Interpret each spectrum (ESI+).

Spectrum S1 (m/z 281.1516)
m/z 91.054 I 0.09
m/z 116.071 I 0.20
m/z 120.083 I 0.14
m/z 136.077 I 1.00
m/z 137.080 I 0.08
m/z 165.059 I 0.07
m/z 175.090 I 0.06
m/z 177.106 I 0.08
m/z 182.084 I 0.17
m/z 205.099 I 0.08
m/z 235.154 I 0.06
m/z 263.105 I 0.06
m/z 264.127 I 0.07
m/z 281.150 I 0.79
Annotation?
Ion C14H21N2O4+, likely [M+H]+ of C14H20N2O4; structure open. Estimated probability 0.95. Eluted at 1.8 min.

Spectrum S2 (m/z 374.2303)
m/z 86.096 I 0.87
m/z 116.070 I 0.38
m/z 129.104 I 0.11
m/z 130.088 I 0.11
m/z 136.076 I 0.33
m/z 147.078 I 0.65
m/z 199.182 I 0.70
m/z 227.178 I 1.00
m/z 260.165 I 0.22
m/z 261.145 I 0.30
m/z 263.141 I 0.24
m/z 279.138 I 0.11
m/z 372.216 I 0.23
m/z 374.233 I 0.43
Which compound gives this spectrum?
Ion C17H32N3O6+, likely [M+H]+ of C17H31N3O6; structure open. Estimated probability 0.94. Eluted at 2.1 min.
Ranked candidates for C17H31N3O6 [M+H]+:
- 0.09 Leu-Leu-Glu, CC(C)CC(N)C(=O)NC(CC(C)C)C(=O)NC(CCC(=O)O)C(=O)O
- 0.05 Ile-Ile-Glu, CCC(C)C(N)C(=O)NC(C(=O)NC(CCC(=O)O)C(=O)O)C(C)CC
- 0.04 Leu-Ile-Glu, CCC(C)C(NC(=O)C(N)CC(C)C)C(=O)NC(CCC(=O)O)C(=O)O
- 0.04 Ile-Leu-Glu, CCC(C)C(N)C(=O)NC(CC(C)C)C(=O)NC(CCC(=O)O)C(=O)O
- 0.78 not listed

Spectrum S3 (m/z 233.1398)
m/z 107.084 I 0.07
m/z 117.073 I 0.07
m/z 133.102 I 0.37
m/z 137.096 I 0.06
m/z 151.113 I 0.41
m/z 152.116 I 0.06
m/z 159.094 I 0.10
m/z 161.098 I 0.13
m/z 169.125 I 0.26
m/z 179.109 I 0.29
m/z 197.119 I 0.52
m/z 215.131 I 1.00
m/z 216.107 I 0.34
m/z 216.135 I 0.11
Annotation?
Ion C11H21O5+, likely [M+H]+ of C11H20O5; structure open. Estimated probability 0.96. Eluted at 3.2 min.
Ranked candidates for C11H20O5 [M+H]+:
- 0.19 3-hydroxyundecanedioic acid, O=C(O)CCCCCCCC(O)CC(=O)O
- 0.81 not listed

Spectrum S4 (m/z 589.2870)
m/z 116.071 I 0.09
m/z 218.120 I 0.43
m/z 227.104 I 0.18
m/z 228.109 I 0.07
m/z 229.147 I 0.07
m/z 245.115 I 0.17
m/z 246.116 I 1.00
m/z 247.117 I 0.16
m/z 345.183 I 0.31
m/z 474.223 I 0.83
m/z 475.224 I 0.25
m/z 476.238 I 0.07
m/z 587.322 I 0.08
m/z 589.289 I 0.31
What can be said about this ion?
Ion C29H41N4O9+, likely [M+H]+ of C29H40N4O9; structure open. Estimated probability 0.90. Eluted at 3.4 min.

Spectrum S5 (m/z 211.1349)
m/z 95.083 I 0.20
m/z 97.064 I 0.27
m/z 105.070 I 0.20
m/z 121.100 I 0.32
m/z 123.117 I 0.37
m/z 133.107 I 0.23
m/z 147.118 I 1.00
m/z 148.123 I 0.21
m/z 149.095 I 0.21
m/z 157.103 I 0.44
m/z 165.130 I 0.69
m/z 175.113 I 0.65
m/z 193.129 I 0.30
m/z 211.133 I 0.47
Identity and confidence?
The ion is C12H19O3+. Estimated probability 0.99. Eluted at 3.4 min.

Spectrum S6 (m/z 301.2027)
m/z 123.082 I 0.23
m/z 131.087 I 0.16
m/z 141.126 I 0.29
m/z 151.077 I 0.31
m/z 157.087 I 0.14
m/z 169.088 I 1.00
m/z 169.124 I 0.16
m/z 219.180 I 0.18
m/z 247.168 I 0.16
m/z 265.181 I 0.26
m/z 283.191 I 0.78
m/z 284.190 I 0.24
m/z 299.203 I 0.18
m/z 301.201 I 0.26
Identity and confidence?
Ion C16H29O5+, likely [M+H]+ of C16H28O5; structure open. Estimated probability 0.82. Eluted at 3.8 min.
Ranked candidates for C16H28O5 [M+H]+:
- 0.20 CCCCCC(=O)CCC1C(O)CC(O)C1CCC(=O)O
- 0.80 not listed

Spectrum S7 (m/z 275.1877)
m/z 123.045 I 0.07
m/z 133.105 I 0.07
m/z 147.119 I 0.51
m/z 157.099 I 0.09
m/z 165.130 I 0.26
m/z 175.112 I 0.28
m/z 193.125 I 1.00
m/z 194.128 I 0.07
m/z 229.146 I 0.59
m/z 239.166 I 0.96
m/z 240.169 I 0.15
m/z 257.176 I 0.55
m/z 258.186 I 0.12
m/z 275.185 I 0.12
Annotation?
Ion C14H27O5+, likely [M+H]+ of C14H26O5; structure open. Estimated probability 0.96. Eluted at 4.7 min.
Ranked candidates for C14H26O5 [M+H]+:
- 0.21 12-ethoxy-3-hydroxy-12-oxododecanoic acid, CCOC(=O)CCCCCCCCC(O)CC(=O)O
- 0.13 CCOC(=O)CC(O)CCCCCCCCC(=O)O (in silico)
- 0.66 not listed

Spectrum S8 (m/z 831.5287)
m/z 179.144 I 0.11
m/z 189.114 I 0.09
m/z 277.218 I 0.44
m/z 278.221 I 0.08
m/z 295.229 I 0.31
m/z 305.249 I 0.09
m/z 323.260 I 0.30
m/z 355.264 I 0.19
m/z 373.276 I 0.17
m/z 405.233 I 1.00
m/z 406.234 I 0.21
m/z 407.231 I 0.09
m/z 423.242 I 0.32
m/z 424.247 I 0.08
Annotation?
No confident match or formula. Eluted at 5.1 min.

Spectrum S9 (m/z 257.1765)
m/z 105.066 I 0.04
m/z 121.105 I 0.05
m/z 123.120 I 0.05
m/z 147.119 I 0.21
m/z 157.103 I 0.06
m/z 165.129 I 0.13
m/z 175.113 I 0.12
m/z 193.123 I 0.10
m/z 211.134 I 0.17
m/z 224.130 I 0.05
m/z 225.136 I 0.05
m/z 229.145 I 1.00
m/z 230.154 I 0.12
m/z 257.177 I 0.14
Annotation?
Ion C14H25O4+, likely [M+H]+ of C14H24O4; structure open. Estimated probability 0.92. Eluted at 6.2 min.
Ranked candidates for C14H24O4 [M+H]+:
- 0.19 CCOC(=O)CCCCCCCC1CCC(=O)O1 (in silico)
- 0.81 not listed

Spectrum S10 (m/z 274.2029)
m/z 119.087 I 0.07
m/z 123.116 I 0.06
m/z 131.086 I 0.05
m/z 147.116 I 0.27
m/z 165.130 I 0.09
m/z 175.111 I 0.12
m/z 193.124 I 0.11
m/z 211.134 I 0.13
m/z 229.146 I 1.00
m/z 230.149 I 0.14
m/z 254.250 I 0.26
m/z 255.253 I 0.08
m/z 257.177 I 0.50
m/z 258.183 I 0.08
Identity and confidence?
Ion C14H28NO4+, likely [M+NH4]+ of C14H24O4; structure open. Estimated probability 0.95. Eluted at 6.2 min.
Ranked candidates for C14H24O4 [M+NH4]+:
- 0.19 CCOC(=O)CCCCCCCC1CCC(=O)O1 (in silico)
- 0.07 ethyl 5-heptyl-2-oxooxolane-3-carboxylate, CCCCCCCC1CC(C(=O)OCC)C(=O)O1
- 0.74 not listed

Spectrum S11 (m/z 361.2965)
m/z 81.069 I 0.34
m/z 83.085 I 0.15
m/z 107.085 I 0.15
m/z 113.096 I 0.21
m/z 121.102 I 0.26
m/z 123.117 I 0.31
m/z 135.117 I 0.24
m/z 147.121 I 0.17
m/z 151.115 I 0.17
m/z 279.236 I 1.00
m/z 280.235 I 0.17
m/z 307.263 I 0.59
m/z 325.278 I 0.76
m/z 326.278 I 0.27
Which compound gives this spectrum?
Ion C20H41O5+, likely [M+H]+ of C20H40O5; structure open. Class: Fatty Acyls. Estimated probability 0.94. Eluted at 6.6 min.

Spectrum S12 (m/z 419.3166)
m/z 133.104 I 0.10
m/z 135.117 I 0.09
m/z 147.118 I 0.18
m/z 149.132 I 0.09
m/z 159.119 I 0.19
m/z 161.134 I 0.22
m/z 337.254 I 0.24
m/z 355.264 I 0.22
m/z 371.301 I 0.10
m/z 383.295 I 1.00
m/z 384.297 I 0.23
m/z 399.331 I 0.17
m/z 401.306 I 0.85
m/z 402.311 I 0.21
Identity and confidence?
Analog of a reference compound (COC(=O)CCC(C)C1CCC2C3CC(=O)C4CC(O)CCC4(C)C3CCC12C); mass difference +14.0157, +CH2. (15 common, 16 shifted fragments) That gives C26H42O4 ([M+H]+). The link is tentative. Eluted at 6.6 min.

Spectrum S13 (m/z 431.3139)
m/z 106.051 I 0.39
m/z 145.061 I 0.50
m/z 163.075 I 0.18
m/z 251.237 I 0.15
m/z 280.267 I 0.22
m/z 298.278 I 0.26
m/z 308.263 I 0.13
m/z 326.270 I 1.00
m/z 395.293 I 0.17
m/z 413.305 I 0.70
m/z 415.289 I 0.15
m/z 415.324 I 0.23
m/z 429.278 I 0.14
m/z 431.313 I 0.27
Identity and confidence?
Ion C22H43N2O6+, likely [M+H]+ of C22H42N2O6; structure open. Class: Carboxylic acids and derivatives. Estimated probability 0.92. Eluted at 7.6 min.
Ranked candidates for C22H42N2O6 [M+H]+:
- 0.46 N-3-hydroxy-13-methyl-hexadecanoyl glycyl-serine, CC(C)CCCCCCCCCCCC(O)CC(=O)NCC(=O)NC(CO)C(=O)O
- 0.04 CCCCCCCCCCCCCCC(O)CC(=O)NCC(=O)NC(CO)C(=O)O (in silico)
- 0.50 not listed

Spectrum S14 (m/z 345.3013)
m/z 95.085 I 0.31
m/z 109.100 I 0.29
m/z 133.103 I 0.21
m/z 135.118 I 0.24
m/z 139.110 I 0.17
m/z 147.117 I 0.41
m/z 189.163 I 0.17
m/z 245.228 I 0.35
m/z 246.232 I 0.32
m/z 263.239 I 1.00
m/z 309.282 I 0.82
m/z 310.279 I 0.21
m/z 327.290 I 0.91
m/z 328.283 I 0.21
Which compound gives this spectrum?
Ion C20H41O4+, likely [M+H]+ of C20H40O4; structure open. Class: Fatty Acyls. Estimated probability 0.95. Eluted at 8.0 min.

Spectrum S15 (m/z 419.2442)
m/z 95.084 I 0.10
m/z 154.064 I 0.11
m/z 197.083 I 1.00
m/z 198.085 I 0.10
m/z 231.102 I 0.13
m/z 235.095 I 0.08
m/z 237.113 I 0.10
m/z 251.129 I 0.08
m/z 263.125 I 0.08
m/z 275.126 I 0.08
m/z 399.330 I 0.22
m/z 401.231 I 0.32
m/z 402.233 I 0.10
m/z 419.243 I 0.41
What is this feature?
The ion is C24H35O6+. Class: Prenol lipids. Estimated probability 1.00. Eluted at 8.1 min.

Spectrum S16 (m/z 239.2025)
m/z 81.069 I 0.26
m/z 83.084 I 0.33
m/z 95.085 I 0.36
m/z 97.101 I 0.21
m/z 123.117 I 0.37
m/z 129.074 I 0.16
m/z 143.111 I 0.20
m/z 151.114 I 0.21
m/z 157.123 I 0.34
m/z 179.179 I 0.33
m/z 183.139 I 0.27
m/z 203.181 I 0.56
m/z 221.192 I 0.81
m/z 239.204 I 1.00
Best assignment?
The ion is C15H27O2+. Estimated probability 1.00. Eluted at 8.1 min.

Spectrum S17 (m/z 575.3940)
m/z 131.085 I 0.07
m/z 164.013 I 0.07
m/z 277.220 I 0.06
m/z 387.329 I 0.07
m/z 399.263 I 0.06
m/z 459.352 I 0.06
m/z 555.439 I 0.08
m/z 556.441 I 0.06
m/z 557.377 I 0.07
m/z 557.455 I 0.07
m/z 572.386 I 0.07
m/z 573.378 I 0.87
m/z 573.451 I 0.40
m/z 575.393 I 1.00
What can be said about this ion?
Unassigned. Eluted at 9.3 min.

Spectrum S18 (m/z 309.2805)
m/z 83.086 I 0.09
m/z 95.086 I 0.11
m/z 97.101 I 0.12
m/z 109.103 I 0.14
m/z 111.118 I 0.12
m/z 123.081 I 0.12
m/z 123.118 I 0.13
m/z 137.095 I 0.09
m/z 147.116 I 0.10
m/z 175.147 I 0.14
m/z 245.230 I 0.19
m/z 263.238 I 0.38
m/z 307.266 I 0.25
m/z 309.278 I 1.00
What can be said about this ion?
The ion is C20H37O2+. Class: Fatty Acyls. Estimated probability 1.00. Eluted at 9.7 min.

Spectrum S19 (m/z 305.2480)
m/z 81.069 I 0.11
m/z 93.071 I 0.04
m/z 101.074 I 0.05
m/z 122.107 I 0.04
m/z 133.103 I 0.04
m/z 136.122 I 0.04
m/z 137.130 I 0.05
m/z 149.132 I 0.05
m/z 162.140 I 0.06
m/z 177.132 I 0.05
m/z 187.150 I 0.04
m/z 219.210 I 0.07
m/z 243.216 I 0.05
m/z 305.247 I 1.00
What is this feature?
The ion is C18H34NaO2+. Another ion of the same compound would help confirm this. Estimated probability 0.97. Eluted at 10.5 min.

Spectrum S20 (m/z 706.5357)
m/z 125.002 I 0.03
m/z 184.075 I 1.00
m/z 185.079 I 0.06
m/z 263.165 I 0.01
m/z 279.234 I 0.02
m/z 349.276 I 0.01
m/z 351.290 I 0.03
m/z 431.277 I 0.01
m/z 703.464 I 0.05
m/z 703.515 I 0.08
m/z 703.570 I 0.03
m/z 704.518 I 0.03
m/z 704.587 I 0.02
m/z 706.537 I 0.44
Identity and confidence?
Ion C38H77NO8P+, likely [M+H]+ of C38H76NO8P; structure open. Class: Glycerophospholipids. Estimated probability 0.98. Eluted at 10.6 min.

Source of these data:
Source: Mus musculus
Acquired on: maXis
Study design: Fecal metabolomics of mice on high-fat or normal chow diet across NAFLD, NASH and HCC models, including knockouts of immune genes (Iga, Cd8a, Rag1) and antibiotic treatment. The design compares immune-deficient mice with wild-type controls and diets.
Extract: ethanol-water (9:1)
Genotype: Cd8a knockout
Method: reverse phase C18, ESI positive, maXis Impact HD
Treatment: high-fat diet
Material: feces
Antibiotics: none
Strain: C57Bl/6
Time: 6 months
Health: obese, CD8KO
Data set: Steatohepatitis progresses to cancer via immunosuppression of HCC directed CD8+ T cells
